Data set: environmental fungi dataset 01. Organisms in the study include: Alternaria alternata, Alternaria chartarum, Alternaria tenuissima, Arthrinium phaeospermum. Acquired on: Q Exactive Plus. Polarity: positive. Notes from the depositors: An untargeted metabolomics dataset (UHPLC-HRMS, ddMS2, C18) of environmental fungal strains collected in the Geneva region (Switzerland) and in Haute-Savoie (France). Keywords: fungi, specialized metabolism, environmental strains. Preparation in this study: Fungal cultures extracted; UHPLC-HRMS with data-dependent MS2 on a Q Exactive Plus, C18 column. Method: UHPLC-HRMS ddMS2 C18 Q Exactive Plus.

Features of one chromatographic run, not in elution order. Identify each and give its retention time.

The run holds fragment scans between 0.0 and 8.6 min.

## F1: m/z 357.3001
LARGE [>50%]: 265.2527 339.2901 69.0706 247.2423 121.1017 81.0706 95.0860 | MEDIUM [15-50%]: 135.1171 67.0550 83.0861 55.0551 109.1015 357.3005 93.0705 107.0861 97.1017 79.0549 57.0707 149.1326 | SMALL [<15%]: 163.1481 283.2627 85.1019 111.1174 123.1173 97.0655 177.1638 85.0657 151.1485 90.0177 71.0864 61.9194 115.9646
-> Lipid MG 18:1 (C21H40O4, [M+H]+), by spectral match. It comes off at 345 s.

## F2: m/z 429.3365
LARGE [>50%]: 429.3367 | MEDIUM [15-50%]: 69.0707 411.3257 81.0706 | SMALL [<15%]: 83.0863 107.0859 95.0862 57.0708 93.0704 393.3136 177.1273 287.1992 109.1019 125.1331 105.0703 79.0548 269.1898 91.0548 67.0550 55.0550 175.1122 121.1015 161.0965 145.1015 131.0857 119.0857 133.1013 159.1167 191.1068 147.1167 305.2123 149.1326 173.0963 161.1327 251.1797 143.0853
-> C28H44O3, seen as [M+H]+. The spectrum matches Ergosterol peroxide, CC(C)C(C)C=CC(C)C1CCC2C1(C)CCC1C23C=CC2(CC(O)CCC12C)OO3 (MSI level 2). It comes off at 373 s.

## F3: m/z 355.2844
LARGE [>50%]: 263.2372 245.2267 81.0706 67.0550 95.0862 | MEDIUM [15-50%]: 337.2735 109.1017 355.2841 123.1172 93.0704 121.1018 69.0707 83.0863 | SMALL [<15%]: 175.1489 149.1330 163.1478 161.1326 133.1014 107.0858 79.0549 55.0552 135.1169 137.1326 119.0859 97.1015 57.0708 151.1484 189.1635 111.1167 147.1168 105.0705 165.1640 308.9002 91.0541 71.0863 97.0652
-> MG 18:2, C21H38O4, [M+H]+ (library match). It comes off at 322 s.

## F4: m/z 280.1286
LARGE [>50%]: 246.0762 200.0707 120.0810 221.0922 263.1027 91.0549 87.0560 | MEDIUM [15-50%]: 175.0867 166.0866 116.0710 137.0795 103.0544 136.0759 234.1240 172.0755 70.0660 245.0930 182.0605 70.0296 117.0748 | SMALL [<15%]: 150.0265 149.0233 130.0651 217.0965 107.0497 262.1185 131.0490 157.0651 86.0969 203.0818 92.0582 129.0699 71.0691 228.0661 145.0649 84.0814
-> C13H17N3O4, seen as [M+H]+. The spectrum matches asparaginyl-phenylalanine, NC(=O)CC(N)C(=O)NC(Cc1ccccc1)C(=O)O (MSI level 2). It comes off at 58 s.

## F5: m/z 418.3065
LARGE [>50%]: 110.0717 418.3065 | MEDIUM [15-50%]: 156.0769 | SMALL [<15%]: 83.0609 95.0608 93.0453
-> [M+H]+ of *NC(Cc1ncc[nH]1)C(=O)O with * = one 18:2 acyl chain, C24H39N3O3; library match, given at the level the spectrum supports. The isomer FA 18:2 amide of histidine fits about as well. It comes off at 258 s.

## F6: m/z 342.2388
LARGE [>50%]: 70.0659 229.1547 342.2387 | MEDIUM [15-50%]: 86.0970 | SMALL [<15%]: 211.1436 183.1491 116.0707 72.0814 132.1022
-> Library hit: diprotin A; C17H31N3O4; [M+H]+; CCC(C)C(N)C(=O)N1CCCC1C(=O)NC(C(=O)O)C(C)CC. Stereochemistry is not determined. It comes off at 132 s.

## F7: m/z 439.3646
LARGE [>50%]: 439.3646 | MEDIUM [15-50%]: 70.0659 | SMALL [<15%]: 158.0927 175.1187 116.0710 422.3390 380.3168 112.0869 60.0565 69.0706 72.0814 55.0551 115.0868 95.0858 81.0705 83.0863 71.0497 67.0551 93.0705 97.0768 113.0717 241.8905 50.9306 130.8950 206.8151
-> FA 18:1 amide of arginine, C24H46N4O3, [M+H]+ (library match). It comes off at 276 s.

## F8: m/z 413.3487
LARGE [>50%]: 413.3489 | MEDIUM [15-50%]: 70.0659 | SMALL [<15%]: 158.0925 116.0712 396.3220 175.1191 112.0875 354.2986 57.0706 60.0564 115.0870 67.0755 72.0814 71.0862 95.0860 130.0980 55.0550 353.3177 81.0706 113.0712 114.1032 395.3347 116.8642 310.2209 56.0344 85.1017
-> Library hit: C16:0 N-Acyl Arginine; C22H44N4O3; [M+H]+; CCCCCCCCCCCCCCCC(=O)NC(CCCN=C(N)N)C(=O)O. The spectrum does not place double bonds or branches. It comes off at 271 s.

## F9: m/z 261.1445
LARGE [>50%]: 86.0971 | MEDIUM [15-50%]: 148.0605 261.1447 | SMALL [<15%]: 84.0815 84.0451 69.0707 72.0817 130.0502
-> Putatively Leu-Glu (C11H20N2O5, [M+H]+): CC(C)CC(N)C(=O)NC(CCC(=O)O)C(=O)O Stereochemistry is not determined. It comes off at 25 s.

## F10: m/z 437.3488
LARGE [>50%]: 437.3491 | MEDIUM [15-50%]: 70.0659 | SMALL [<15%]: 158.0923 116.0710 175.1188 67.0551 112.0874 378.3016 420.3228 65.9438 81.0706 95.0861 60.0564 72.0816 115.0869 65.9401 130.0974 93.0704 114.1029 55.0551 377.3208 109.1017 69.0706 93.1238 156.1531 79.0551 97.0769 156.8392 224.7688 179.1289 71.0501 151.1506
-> [M+H]+ of FA 18:2 amide of arginine, C24H44N4O3; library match, given at the level the spectrum supports. It comes off at 261 s.

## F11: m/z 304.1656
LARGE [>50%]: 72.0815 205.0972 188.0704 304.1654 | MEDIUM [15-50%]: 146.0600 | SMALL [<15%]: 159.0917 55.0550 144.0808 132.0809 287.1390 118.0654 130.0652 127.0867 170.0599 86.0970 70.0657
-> Level 2: Val-trp | C16H21N3O3 | [M+H]+ | CC(C)C(N)C(=O)NC(Cc1c[nH]c2ccccc12)C(=O)O. It comes off at 111 s.
